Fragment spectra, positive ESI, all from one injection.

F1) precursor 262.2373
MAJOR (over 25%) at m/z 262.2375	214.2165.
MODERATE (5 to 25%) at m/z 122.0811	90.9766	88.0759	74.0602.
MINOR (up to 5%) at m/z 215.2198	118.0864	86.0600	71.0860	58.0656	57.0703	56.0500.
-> Ion formula C14H32NO3+; adduct and structure open. It comes off at 4.4 min.
Ranked candidates for C14H32NO3 [M]+: CCCCCCCCCC[N+](O)(CCO)CCO (in silico), p=15%; none of these, p=85%
Annotated peaks: m/z 56.0500 C3H6N+; m/z 57.0703 C4H9+; m/z 58.0656 C3H8N+; m/z 71.0860 C5H11+ (loss of C9H21NO3); m/z 74.0602 C3H8NO+ (loss of C11H24O2); m/z 88.0759 C4H10NO+ (loss of C10H22O2); m/z 118.0864 C5H12NO2+ (loss of C9H20O); m/z 122.0811 C4H12NO3+ (loss of C10H20); m/z 214.2165 C13H28NO+ (loss of CH4O2); m/z 262.2375 C14H32NO3+ (precursor)

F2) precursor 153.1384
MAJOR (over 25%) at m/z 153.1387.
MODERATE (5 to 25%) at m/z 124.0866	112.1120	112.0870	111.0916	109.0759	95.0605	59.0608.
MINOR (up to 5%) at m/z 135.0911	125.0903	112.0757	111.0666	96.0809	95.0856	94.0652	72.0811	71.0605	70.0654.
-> Ion formula C9H17N2+; adduct and structure open. It comes off at 11.8 min.
Annotated peaks: m/z 59.0608 C2H7N2+ (loss of C7H10); m/z 70.0654 C4H8N+ (loss of C5H9N); m/z 71.0605 C3H7N2+ (loss of C6H10); m/z 72.0811 C4H10N+ (loss of C5H7N); m/z 94.0652 C6H8N+ (loss of C3H9N); m/z 95.0605 C5H7N2+ (loss of C4H10); m/z 95.0856 C7H11+ (loss of C2H6N2); m/z 96.0809 C6H10N+ (loss of C3H7N); m/z 109.0759 C6H9N2+ (loss of C3H8); m/z 111.0916 C6H11N2+ (loss of C3H6); m/z 112.1120 C7H14N+ (loss of C2H3N); m/z 153.1387 C9H17N2+ (precursor)

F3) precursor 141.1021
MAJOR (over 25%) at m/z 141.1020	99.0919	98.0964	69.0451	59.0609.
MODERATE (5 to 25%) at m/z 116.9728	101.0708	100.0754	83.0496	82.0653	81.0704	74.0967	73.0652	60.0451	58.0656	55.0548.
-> Ion formula C7H13N2O+; adduct and structure open. It comes off at 11.8 min.
Annotated peaks: m/z 55.0548 C4H7+ (loss of C3H6N2O); m/z 58.0656 C3H8N+ (loss of C4H5NO); m/z 59.0609 C2H7N2+ (loss of C5H6O); m/z 60.0451 C2H6NO+ (loss of C5H7N); m/z 69.0451 C3H5N2+ (loss of C4H8O); m/z 73.0652 C4H9O+ (loss of C3H4N2); m/z 74.0967 C4H12N+ (loss of C3HNO); m/z 81.0704 C6H9+ (loss of CH4N2O); m/z 82.0653 C5H8N+ (loss of C2H5NO); m/z 83.0496 C5H7O+ (loss of C2H6N2); m/z 98.0964 C6H12N+ (loss of HNCO); m/z 99.0919 C5H11N2+ (loss of C2H2O); m/z 100.0754 C5H10NO+ (loss of C2H3N); m/z 101.0708 C4H9N2O+ (loss of C3H4); m/z 141.1020 C7H13N2O+ (precursor)

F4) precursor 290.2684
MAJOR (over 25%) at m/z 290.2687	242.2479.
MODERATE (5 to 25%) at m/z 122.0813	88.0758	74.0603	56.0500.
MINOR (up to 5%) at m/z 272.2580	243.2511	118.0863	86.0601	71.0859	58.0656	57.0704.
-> Likely formula C16H35NO3 ([M+H]+, ion C16H36NO3+). It comes off at 5.1 min.
Ranked candidates for C16H35NO3 [M+H]+: N,N-bis(2-hydroxyethyl)dodecan-1-amine oxide, CCCCCCCCCCCC[N+]([O-])(CCO)CCO, p=49%; none of these, p=51%
Annotated peaks: m/z 56.0500 C3H6N+; m/z 57.0704 C4H9+; m/z 58.0656 C3H8N+; m/z 71.0859 C5H11+; m/z 74.0603 C3H8NO+; m/z 86.0601 C4H8NO+; m/z 88.0758 C4H10NO+; m/z 118.0863 C5H12NO2+ (loss of C11H24O); m/z 122.0813 C4H12NO3+ (loss of C12H24); m/z 242.2479 C15H32NO+ (loss of CH4O2); m/z 272.2580 C16H34NO2+ (loss of H2O); m/z 290.2687 C16H36NO3+ (precursor)

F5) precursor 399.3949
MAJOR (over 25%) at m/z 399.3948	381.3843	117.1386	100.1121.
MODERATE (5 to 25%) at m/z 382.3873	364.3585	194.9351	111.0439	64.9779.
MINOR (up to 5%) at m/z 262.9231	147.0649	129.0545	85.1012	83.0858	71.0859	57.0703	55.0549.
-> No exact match. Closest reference: 3-hydroxyoctadecanoyl amylamine, CCCCCCCCCCCCCCCC(O)CC(=O)NCCCCC ([M+H]+ 370.3680), shifted by +29.0265 (+CH3N). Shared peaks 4, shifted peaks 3. Likely C24H50N2O2, observed as [M+H]+. Treat the relationship as a lead only. It comes off at 5.5 min.
Annotated peaks: m/z 55.0549 C4H7+; m/z 57.0703 C4H9+; m/z 71.0859 C5H11+; m/z 83.0858 C6H11+; m/z 85.1012 C6H13+; m/z 100.1121 C6H14N+; m/z 117.1386 C6H17N2+; m/z 381.3843 C24H49N2O+ (loss of H2O); m/z 399.3948 C24H51N2O2+ (precursor)

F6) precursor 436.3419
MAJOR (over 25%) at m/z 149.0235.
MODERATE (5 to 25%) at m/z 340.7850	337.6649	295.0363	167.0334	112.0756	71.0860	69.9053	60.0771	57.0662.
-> Likely formula C26H42O4 ([M+NH4]+, ion C26H46NO4+). It comes off at 0.1 min.
Ranked candidates for C26H42O4 [M+NH4]+: Dinonyl phthalate, CCCCCCCCCOC(=O)c1ccccc1C(=O)OCCCCCCCCC, p=11%; Octyl decyl phthalate, CCCCCCCCCCOC(=O)c1ccccc1C(=O)OCCCCCCCC, p=5%; 1-O-heptyl 2-O-undecyl benzene-1,2-dicarboxylate, CCCCCCCCCCCOC(=O)c1ccccc1C(=O)OCCCCCCC, p=4%; bis(2-ethylheptyl) benzene-1,2-dicarboxylate, CCCCCC(CC)COC(=O)c1ccccc1C(=O)OCC(CC)CCCCC, p=3%; none of these, p=77%
Annotated peaks: m/z 71.0860 C5H11+; m/z 149.0235 C8H5O3+; m/z 167.0334 C8H7O4+

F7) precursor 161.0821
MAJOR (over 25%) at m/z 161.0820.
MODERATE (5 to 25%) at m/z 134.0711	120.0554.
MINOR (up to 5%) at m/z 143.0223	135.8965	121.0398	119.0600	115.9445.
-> Ion formula C8H9N4+; adduct and structure open. It comes off at 7.0 min.
Annotated peaks: m/z 119.0600 C7H7N2+ (loss of CH2N2); m/z 120.0554 C6H6N3+ (loss of C2H3N); m/z 134.0711 C7H8N3+ (loss of HCN); m/z 161.0820 C8H9N4+ (precursor)

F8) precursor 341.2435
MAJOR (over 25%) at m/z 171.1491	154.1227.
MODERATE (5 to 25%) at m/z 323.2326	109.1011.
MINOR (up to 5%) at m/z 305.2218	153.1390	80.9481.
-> Likely formula C18H32N2O4 ([M+H]+, ion C18H33N2O4+). It comes off at 3.5 min.
Annotated peaks: m/z 109.1011 C8H13+; m/z 154.1227 C9H16NO+ (loss of C9H17NO3); m/z 171.1491 C9H19N2O+ (loss of C9H14O3); m/z 305.2218 C18H29N2O2+ (loss of 2 H2O); m/z 323.2326 C18H31N2O3+ (loss of H2O)

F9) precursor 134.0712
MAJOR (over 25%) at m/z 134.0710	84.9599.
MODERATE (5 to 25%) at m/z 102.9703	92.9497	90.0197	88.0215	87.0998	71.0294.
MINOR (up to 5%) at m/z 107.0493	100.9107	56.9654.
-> No annotation. It comes off at 4.2 min.

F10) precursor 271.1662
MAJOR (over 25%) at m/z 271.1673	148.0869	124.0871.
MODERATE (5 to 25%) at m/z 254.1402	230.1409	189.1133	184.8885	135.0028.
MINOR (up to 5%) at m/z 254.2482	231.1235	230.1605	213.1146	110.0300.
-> Tentative composition C14H19N6+. Another ion of the same compound would help confirm this. It comes off at 11.9 min.
Annotated peaks: m/z 124.0871 C6H10N3+ (loss of C8H9N3); m/z 148.0869 C8H10N3+ (loss of C6H9N3); m/z 189.1133 C10H13N4+ (loss of C4H6N2); m/z 230.1409 C12H16N5+ (loss of C2H3N); m/z 254.1402 C14H16N5+ (loss of NH3); m/z 271.1673 C14H19N6+ (precursor)

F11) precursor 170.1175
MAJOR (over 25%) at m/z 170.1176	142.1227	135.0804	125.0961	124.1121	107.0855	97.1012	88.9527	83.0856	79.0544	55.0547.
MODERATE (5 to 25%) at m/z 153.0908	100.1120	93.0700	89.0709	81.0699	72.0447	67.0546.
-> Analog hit: Azelaic acid | O=C(O)CCCCCCCC(=O)O | [M+H-H2O]+ | delta -0.9840 | +HN -O. (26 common, 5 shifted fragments) Ion formula C9H16NO2+. Suggests O replaced by NH (such as acid to amide). The formula is firmer than the structure. It comes off at 2.5 min.
Annotated peaks: m/z 55.0547 C4H7+ (loss of C5H9NO2); m/z 67.0546 C5H7+ (loss of C4H9NO2); m/z 72.0447 C3H6NO+ (loss of C6H10O); m/z 79.0544 C6H7+ (loss of C3H9NO2); m/z 81.0699 C6H9+ (loss of C3H7NO2); m/z 83.0856 C6H11+ (loss of C3H5NO2); m/z 93.0700 C7H9+ (loss of C2H7NO2); m/z 97.1012 C7H13+ (loss of C2H3NO2); m/z 100.1120 C6H14N+ (loss of C3H2O2); m/z 107.0855 C8H11+ (loss of CH5NO2); m/z 124.1121 C8H14N+ (loss of CH2O2); m/z 125.0961 C8H13O+ (loss of CH3NO); m/z 135.0804 C9H11O+ (loss of H2O + NH3); m/z 153.0908 C9H13O2+ (loss of NH3); m/z 170.1176 C9H16NO2+ (precursor)

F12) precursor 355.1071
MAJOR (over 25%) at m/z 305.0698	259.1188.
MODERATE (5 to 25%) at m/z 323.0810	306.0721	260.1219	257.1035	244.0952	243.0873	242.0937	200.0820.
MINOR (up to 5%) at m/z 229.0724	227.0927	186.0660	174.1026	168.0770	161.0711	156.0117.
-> Likely formula C14H18N4O5S ([M+H]+, ion C14H19N4O5S+). It comes off at 4.0 min.
Annotated peaks: m/z 156.0117 C6H6NO2S+ (loss of C8H13N3O3); m/z 168.0770 C7H10N3O2+ (loss of C7H9NO3S); m/z 174.1026 C10H12N3+ (loss of C4H7NO5S); m/z 200.0820 C11H10N3O+ (loss of C3H9NO4S); m/z 229.0724 C11H9N4O2+ (loss of C3H10O3S); m/z 243.0873 C12H11N4O2+ (loss of C2H8O3S); m/z 244.0952 C12H12N4O2+•; m/z 257.1035 C13H13N4O2+ (loss of CH6O3S); m/z 259.1188 C13H15N4O2+ (loss of CH4O3S); m/z 305.0698 C13H13N4O3S+ (loss of CH6O2); m/z 323.0810 C13H15N4O4S+ (loss of CH4O)

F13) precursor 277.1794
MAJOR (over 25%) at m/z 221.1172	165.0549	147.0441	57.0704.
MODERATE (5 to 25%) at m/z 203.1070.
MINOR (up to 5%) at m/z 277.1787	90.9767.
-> Ion formula C17H25O3+; adduct and structure open. Likely class: Cinnamic acids and derivatives. It comes off at 5.9 min.
Annotated peaks: m/z 57.0704 C4H9+; m/z 147.0441 C9H7O2+ (loss of C8H18O); m/z 165.0549 C9H9O3+ (loss of C8H16); m/z 203.1070 C13H15O2+ (loss of C4H10O); m/z 221.1172 C13H17O3+ (loss of C4H8); m/z 277.1787 C17H25O3+ (precursor)

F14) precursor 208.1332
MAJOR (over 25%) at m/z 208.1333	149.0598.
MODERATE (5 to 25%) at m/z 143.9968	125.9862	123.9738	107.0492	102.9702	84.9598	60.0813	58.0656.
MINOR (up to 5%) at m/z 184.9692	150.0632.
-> Ion formula C12H18NO2+; adduct and structure open. It comes off at 0.3 min.
Annotated peaks: m/z 58.0656 C3H8N+ (loss of C9H10O2); m/z 60.0813 C3H10N+ (loss of C9H8O2); m/z 107.0492 C7H7O+ (loss of C5H11NO); m/z 149.0598 C9H9O2+ (loss of C3H9N); m/z 208.1333 C12H18NO2+ (precursor)

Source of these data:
Mass spectrometer: Q Exactive
Run type: blank
Method: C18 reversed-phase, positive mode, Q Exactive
Dataset: SEED - Hyperbaric
